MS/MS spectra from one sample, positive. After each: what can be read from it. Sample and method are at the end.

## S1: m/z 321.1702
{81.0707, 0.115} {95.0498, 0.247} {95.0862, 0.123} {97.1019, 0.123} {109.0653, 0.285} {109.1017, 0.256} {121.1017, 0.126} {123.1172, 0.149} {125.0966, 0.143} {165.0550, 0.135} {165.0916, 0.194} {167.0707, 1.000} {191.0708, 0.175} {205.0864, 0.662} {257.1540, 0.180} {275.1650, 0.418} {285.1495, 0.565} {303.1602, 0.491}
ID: The ion is C18H25O5+. RT = 14.2 min.
Annotated peaks: 303.1602 C18H23O4+ loss of H2O | 285.1495 C18H21O3+ loss of 2 H2O | 275.1650 C17H23O3+ loss of CH2O2 | 257.1540 C17H21O2+ loss of CH2O2 + H2O | 205.0864 C12H13O3+ | 191.0708 C11H11O3+ | 167.0707 C9H11O3+ | 165.0916 C10H13O2+ | 165.0550 C9H9O3+ | 125.0966 C8H13O+ | 123.1172 C9H15+ | 121.1017 C9H13+ | 109.1017 C8H13+ | 109.0653 C7H9O+ | 97.1019 C7H13+ | 95.0862 C7H11+ | 95.0498 C6H7O+ | 81.0707 C6H9+

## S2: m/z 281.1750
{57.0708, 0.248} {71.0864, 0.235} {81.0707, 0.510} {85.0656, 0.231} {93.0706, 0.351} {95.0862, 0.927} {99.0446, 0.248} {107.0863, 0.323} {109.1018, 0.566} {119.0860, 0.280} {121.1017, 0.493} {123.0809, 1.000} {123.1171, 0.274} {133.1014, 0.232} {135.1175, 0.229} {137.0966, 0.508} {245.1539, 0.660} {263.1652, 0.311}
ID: The ion is C16H25O4+. RT = 14.3 min.
Annotated peaks: 263.1652 C16H23O3+ loss of H2O | 245.1539 C16H21O2+ loss of 2 H2O | 137.0966 C9H13O+ | 135.1175 C10H15+ | 133.1014 C10H13+ | 123.1171 C9H15+ | 123.0809 C8H11O+ | 121.1017 C9H13+ | 119.0860 C9H11+ | 109.1018 C8H13+ | 107.0863 C8H11+ | 99.0446 C5H7O2+ | 95.0862 C7H11+ | 93.0706 C7H9+ | 85.0656 C5H9O+ | 81.0707 C6H9+ | 71.0864 C5H11+ | 57.0708 C4H9+

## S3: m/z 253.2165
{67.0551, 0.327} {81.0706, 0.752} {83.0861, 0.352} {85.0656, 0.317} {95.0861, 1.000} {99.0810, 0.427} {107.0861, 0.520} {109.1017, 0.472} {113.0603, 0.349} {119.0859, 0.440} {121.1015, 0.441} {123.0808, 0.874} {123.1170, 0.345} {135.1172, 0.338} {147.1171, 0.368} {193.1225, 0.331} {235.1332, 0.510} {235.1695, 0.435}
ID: The ion is C16H29O2+. RT = 14.3 min.
Annotated peaks: 135.1172 C10H15+ | 123.1170 C9H15+ | 123.0808 C8H11O+ | 121.1015 C9H13+ | 119.0859 C9H11+ | 113.0603 C6H9O2+ | 109.1017 C8H13+ | 107.0861 C8H11+ | 99.0810 C6H11O+ | 95.0861 C7H11+ | 85.0656 C5H9O+ | 83.0861 C6H11+ | 81.0706 C6H9+ | 67.0551 C5H7+

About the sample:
Source: Mus musculus
Acquired on: Q-Exactive
Study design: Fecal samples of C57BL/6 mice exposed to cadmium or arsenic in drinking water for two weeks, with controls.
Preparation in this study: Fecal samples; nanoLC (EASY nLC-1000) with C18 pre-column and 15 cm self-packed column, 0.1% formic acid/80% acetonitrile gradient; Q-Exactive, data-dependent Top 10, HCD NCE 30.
Strain: C57BL/6
Method: nanoLC Q-Exactive positive DDA
Time: 2 weeks exposure
Material: feces
Medium: drinking water
Project: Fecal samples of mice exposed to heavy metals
